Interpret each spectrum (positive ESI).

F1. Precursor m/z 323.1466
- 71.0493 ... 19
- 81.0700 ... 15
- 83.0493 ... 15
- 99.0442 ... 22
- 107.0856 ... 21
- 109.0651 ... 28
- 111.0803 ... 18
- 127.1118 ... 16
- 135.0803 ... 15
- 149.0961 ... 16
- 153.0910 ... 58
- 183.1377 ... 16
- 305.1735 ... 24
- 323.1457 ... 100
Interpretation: Ion formula C15H24NaO6+; adduct and structure open. Another ion of the same compound would help confirm this. Estimated probability 0.97. It comes off at 3.7 min.
Peaks: 71.0493 C4H7O+; 81.0700 C6H9+; 83.0493 C5H7O+; 99.0442 C5H7O2+; 107.0856 C8H11+; 109.0651 C7H9O+; 111.0803 C7H11O+; 127.1118 C8H15O+; 135.0803 C9H11O+; 149.0961 C10H13O+; 153.0910 C9H13O2+; 183.1377 C11H19O2+; 323.1457 precursor

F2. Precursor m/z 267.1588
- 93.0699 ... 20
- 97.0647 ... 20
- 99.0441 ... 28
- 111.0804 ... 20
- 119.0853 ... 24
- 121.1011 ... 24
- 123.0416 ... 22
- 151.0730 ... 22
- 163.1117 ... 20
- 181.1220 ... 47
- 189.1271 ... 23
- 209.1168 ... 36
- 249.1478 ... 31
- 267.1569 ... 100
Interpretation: No confident match or formula. It comes off at 3.8 min.

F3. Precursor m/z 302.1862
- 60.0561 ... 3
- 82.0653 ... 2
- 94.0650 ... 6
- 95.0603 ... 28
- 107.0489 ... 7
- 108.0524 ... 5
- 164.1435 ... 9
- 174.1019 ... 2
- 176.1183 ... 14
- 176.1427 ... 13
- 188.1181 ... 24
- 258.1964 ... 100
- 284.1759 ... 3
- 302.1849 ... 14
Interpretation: C17H24N3O2+ fits the precursor and fragments; [M+H]+ of C17H23N3O2. Structure not assigned. It comes off at 3.8 min.
Peaks: 94.0650 C6H8N+; 95.0603 C5H7N2+; 107.0489 C7H7O+; 164.1435 C11H18N+; 176.1183 C10H14N3+; 176.1427 C12H18N+; 188.1181 C11H14N3+; 258.1964 C16H24N3+ loss of CO2; 302.1849 precursor

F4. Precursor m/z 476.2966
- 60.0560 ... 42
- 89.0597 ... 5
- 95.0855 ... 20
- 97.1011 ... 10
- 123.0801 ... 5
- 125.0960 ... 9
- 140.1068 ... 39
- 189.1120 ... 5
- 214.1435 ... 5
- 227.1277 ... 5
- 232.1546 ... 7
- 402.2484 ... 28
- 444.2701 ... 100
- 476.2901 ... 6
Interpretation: Ion C22H42N3O8+, likely [M+H]+ of C22H41N3O8; structure open. Estimated probability 0.91. It comes off at 3.9 min.
Peaks: 89.0597 C4H9O2+; 95.0855 C7H11+; 97.1011 C7H13+; 123.0801 C8H11O+; 125.0960 C8H13O+; 140.1068 C8H14NO+; 189.1120 C9H17O4+; 214.1435 C11H20NO3+; 227.1277 C12H19O4+; 232.1546 C11H22NO4+; 402.2484 C20H36NO7+ loss of C2H6N2O; 444.2701 C21H38N3O7+ loss of CH4O

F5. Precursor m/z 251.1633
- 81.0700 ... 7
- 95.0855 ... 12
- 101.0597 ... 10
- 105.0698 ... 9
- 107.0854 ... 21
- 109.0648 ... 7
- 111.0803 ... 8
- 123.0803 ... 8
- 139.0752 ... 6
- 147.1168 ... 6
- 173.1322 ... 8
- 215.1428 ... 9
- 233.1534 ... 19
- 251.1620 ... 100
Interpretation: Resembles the [M+H-H2O]+ spectrum of 2-Methyl-6-methylidene-9-propan-2-yl-11-oxatricyclo[6.2.1.01,5]undecan-8-ol (C=C1CC2(O)OC3(CC2C(C)C)C(C)CCC13, m/z 219.1743); the precursor differs by +O2. Ion formula C15H23O3+. The link is tentative. It comes off at 4.1 min.
Peaks: 81.0700 C6H9+; 95.0855 C7H11+; 101.0597 C5H9O2+; 105.0698 C8H9+; 107.0854 C8H11+; 109.0648 C7H9O+; 111.0803 C7H11O+; 123.0803 C8H11O+; 139.0752 C8H11O2+; 147.1168 C11H15+; 173.1322 C13H17+ loss of C2H6O3; 233.1534 C15H21O2+ loss of H2O; 251.1620 precursor

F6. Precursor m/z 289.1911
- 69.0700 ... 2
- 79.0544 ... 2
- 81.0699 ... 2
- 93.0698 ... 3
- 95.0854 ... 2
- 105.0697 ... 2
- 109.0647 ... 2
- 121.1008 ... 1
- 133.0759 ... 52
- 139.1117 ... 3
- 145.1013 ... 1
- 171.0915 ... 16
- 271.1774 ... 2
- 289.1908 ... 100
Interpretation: Best formula C17H24N2O2 as [M+H]+; not identified further. It comes off at 4.1 min.
Peaks: 93.0698 C7H9+; 95.0854 C7H11+; 109.0647 C7H9O+; 133.0759 C8H9N2+; 139.1117 C9H15O+; 171.0915 C11H11N2+; 289.1908 precursor

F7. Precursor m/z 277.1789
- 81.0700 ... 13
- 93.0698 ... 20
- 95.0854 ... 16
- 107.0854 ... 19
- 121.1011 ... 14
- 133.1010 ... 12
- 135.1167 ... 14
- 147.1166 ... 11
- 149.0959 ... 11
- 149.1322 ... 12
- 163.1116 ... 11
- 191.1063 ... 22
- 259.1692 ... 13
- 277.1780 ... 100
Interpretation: Not annotated. It comes off at 4.1 min.

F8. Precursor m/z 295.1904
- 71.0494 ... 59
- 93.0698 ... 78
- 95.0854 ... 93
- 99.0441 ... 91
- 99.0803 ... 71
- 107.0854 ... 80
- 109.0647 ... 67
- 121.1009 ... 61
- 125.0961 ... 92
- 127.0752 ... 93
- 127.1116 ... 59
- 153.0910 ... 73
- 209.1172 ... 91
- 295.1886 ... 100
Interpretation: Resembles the [M+H-H2O]+ spectrum of FA 18:3;O2 (m/z 293.2111); the precursor differs by +O -CH2. Ion formula C17H27O4+. The link is tentative. It comes off at 4.3 min.
Peaks: 71.0494 C4H7O+; 93.0698 C7H9+; 95.0854 C7H11+; 99.0441 C5H7O2+; 99.0803 C6H11O+; 107.0854 C8H11+; 109.0647 C7H9O+; 121.1009 C9H13+; 125.0961 C8H13O+; 127.0752 C7H11O2+; 153.0910 C9H13O2+; 295.1886 precursor

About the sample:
Source given for the study: environmental samples
Mass spectrometer: Q Exactive
This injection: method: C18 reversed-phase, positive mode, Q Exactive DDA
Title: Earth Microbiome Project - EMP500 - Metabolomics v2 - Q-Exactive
